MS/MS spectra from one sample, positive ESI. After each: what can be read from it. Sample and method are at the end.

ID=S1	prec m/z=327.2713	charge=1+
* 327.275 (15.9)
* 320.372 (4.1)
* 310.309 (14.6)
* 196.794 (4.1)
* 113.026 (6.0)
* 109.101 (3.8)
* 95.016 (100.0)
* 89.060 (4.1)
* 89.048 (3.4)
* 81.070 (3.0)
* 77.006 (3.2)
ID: No confident match or formula. Eluted at 638 s.

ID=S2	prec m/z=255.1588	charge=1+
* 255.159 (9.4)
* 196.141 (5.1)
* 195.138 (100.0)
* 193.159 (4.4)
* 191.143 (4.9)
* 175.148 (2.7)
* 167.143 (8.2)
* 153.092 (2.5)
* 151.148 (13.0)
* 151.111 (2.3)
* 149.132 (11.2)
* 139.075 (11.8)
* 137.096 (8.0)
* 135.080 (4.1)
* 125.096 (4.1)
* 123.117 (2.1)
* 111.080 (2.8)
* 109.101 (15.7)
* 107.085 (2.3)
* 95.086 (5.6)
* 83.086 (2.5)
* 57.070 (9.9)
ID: Composition C14H23O4+; not identified further. Estimated probability 0.99. Eluted at 619 s.
Peaks:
255.159: C14H23O4+ precursor
195.138: C12H19O2+
193.159: C13H21O+
191.143: C13H19O+
167.143: C11H19O+
151.148: C11H19+
149.132: C11H17+
139.075: C8H11O2+
137.096: C9H13O+
135.080: C9H11O+
125.096: C8H13O+
109.101: C8H13+
95.086: C7H11+
57.070: C4H9+

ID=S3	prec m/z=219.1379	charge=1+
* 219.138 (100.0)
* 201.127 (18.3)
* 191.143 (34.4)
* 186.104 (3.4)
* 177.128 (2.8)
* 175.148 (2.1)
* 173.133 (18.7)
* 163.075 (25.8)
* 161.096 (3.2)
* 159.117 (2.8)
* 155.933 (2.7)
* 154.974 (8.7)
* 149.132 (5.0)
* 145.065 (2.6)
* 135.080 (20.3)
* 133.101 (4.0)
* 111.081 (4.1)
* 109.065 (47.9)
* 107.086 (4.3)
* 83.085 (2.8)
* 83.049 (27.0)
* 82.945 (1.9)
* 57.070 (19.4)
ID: Composition C14H19O2+; not identified further. Estimated probability 1.00. Eluted at 622 s.
Peaks:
219.138: C14H19O2+ precursor
201.127: C14H17O+
191.143: C13H19O+
177.128: C12H17O+
175.148: C13H19+
173.133: C13H17+
163.075: C10H11O2+
161.096: C11H13O+
159.117: C12H15+
149.132: C11H17+
145.065: C10H9O+
135.080: C9H11O+
133.101: C10H13+
111.081: C7H11O+
109.065: C7H9O+
107.086: C8H11+
83.085: C6H11+
83.049: C5H7O+
57.070: C4H9+

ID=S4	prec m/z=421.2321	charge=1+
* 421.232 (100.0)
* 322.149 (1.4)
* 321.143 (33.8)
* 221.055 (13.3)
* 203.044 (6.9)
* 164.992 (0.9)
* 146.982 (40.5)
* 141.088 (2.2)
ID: C18H39NaO7P+; most likely C18H39O7P as [M+Na]+. No structure assigned. Class: Organic phosphoric acids and derivatives. Estimated probability 1.00. Eluted at 635 s.
Peaks:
421.232: C18H39NaO7P+ precursor
321.143: C12H27NaO6P+
221.055: C6H15NaO5P+
203.044: C6H13NaO4P+
146.982: C2H5NaO4P+
141.088: C6H14NaO2+

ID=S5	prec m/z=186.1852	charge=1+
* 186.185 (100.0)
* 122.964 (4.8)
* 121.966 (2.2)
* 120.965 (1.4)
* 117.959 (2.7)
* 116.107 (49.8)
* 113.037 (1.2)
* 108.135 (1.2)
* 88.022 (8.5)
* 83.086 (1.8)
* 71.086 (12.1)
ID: C11H24NO+; most likely C11H23NO as [M+H]+. No structure assigned. Estimated probability 0.97. Eluted at 628 s.
Peaks:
186.185: C11H24NO+ precursor
116.107: C6H14NO+
71.086: C5H11+
Structure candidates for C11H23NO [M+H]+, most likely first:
CCC(C)CNC(=O)C(C)C(C)C (in silico), p=0.12
N-[(2S)-2-methylbutyl]hexanamide, CCCCCC(=O)NCC(C)CC, p=0.08
3-methyl-N-(2-methylbutyl)pentanamide, CCC(C)CNC(=O)CC(C)CC, p=0.08
N-pentylhexanamide, CCCCCNC(=O)CCCCC, p=0.07
other, p=0.65

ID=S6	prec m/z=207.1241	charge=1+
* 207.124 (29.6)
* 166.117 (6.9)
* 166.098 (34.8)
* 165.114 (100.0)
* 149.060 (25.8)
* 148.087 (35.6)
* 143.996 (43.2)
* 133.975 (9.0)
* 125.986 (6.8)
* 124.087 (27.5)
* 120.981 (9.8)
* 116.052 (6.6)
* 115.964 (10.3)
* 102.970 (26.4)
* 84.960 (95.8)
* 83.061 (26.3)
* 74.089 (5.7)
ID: Composition C10H15N4O+; not identified further. Estimated probability 0.96. Eluted at 608 s.
Peaks:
207.124: C10H15N4O+ precursor
166.098: C8H12N3O+
165.114: C8H13N4+
148.087: C8H10N3+
124.087: C6H10N3+
83.061: C4H7N2+

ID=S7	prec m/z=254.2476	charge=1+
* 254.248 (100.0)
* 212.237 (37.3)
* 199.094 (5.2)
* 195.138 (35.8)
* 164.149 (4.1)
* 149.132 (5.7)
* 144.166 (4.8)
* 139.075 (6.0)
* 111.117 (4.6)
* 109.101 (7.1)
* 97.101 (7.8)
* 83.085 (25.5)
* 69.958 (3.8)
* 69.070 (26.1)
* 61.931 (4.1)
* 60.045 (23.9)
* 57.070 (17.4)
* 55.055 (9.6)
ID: Composition C16H32NO+; not identified further. Estimated probability 1.00. Eluted at 622 s.
Peaks:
254.248: C16H32NO+ precursor
212.237: C14H30N+
111.117: C8H15+
109.101: C8H13+
97.101: C7H13+
83.085: C6H11+
69.070: C5H9+
60.045: C2H6NO+
57.070: C4H9+
55.055: C4H7+
Structure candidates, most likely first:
N-[(Z)-tetradec-9-enyl]acetamide, CCCCC=CCCCCCCCCNC(C)=O as [M+H]+, p=0.09
N-(3-hydroxytetradecan-2-yl)acetamide, CCCCCCCCCCCC(O)C(C)NC(C)=O as [M+H-H2O]+, p=0.09
other, p=0.82

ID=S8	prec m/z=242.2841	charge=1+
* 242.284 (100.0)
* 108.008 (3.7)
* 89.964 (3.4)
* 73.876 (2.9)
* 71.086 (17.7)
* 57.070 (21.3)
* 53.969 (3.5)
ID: Composition C16H36N+; not identified further. Class: Organonitrogen compounds. Estimated probability 1.00. Eluted at 622 s.
Peaks:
242.284: C16H36N+ precursor
71.086: C5H11+
57.070: C4H9+

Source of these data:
Acquired on: Q Exactive
Study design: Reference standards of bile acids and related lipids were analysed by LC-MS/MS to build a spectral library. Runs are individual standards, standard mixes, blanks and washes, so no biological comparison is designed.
Run type: blank
Method: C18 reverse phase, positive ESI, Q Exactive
Title: ONR Primary Bile acids
MassIVE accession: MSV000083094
